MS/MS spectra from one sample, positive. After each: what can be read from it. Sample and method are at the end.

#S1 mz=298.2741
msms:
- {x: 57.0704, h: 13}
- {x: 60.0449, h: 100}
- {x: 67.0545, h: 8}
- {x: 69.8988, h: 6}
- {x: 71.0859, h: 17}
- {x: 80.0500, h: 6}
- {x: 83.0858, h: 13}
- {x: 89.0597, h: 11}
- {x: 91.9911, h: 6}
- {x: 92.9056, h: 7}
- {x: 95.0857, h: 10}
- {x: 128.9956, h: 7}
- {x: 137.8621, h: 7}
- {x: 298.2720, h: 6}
Ion formula C18H36NO2+; adduct and structure open. tR 6.5 min.
Possible structures for C18H35NO2 [M+H]+ (probability): N-(2-oxoethyl)hexadecanamide, CCCCCCCCCCCCCCCC(=O)NCC=O 0.14; not listed 0.86

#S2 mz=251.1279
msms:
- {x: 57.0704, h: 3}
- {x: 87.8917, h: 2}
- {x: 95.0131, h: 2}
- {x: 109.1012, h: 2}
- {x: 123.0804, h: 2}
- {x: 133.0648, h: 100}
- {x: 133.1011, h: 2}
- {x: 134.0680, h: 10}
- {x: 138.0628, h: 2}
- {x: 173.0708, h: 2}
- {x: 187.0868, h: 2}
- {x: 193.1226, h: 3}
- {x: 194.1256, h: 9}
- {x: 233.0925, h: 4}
Ion C14H19O4+, likely [M+H]+ of C14H18O4; structure open. Class: Benzene and substituted derivatives. tR 5.2 min.

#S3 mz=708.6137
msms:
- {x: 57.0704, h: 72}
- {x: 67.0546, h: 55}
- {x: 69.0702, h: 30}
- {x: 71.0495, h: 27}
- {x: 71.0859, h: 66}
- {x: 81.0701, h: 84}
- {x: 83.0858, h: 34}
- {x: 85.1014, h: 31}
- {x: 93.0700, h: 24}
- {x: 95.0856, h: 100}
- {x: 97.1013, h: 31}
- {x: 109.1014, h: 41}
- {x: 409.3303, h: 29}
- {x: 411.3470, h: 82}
Ion C43H82NO6+, likely [M+NH4]+ of C43H78O6; structure open. Class: Glycerolipids. tR 6.6 min.

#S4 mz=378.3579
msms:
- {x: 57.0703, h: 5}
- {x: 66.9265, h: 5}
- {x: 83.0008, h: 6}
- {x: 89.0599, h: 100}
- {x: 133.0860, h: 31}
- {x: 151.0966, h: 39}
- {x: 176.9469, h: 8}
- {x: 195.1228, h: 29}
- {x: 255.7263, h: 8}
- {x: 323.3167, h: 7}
Ion C21H48NO4+, likely [M+NH4]+ of C21H44O4; structure open. Class: Organooxygen compounds. tR 6.1 min.
Possible structures for C21H44O4 [M+NH4]+ (probability): 2-[2-(2-pentadecoxyethoxy)ethoxy]ethanol, CCCCCCCCCCCCCCCOCCOCCOCCO 0.48; not listed 0.52

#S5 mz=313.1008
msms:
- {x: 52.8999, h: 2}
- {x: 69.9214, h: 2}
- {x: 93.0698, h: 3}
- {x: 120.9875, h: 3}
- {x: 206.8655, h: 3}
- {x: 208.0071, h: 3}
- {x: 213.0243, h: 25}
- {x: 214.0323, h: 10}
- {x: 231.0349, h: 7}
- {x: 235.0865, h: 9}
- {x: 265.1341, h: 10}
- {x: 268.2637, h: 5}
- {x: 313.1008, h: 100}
Best formula C17H16N2O2S as [M+H]+; not identified further. tR 4.5 min.

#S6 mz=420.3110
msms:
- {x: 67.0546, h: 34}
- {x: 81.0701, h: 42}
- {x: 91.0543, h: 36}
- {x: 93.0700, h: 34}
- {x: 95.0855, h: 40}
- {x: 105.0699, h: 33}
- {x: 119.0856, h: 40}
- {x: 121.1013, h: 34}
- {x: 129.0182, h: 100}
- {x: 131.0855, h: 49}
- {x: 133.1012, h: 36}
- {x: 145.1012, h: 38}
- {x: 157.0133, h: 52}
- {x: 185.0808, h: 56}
Ion formula C25H42NO4+; adduct and structure open. tR 6.0 min.

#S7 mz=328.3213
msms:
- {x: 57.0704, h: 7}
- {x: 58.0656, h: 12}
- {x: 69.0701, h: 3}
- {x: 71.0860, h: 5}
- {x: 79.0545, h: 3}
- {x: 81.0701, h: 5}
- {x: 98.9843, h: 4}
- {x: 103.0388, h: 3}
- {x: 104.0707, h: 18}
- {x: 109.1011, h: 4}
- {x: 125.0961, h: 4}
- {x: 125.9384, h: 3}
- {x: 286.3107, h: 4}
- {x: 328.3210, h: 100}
Ion formula C20H42NO2+; adduct and structure open. tR 5.3 min.
Possible structures (probability): carboxymethyl-hexadecyl-dimethylazanium, CCCCCCCCCCCCCCCC[N+](C)(C)CC(=O)[O-] as [M+H]+ 0.24; acetyloxy-hexadecyl-dimethylazanium, CCCCCCCCCCCCCCCC[N+](C)(C)OC(C)=O as [M]+ 0.09; not listed 0.67

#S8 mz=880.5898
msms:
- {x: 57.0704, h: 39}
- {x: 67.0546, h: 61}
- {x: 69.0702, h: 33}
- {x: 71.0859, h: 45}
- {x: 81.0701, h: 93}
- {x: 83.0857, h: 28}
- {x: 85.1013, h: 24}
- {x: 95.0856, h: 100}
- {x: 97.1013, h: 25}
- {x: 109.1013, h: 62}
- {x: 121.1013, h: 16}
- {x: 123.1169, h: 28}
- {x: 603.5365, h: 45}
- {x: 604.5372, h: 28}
phosphatidylinositol; PI 36:2; C45H83O13P; [M+NH4]+. tR 8.2 min.

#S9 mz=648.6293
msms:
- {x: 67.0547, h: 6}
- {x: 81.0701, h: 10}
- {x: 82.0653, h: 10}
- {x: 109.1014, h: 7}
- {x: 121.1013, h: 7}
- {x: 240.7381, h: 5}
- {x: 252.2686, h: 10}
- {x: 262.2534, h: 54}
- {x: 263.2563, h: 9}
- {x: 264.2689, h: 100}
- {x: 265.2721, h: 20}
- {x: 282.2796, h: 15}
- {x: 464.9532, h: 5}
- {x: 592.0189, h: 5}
Fragments are those of a ceramide. Mass fits Cer 42:2;O2, C42H81NO3, as [M+H]+. Sum composition; the individual chains are not resolved. tR 8.0 min.

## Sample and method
Sample origin: Homo sapiens
Instrument: Q Exactive
Study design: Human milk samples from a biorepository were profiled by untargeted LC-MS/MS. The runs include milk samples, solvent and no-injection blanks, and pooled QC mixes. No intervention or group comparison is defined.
Material: human milk
Tags: Human milk, Breastmilk
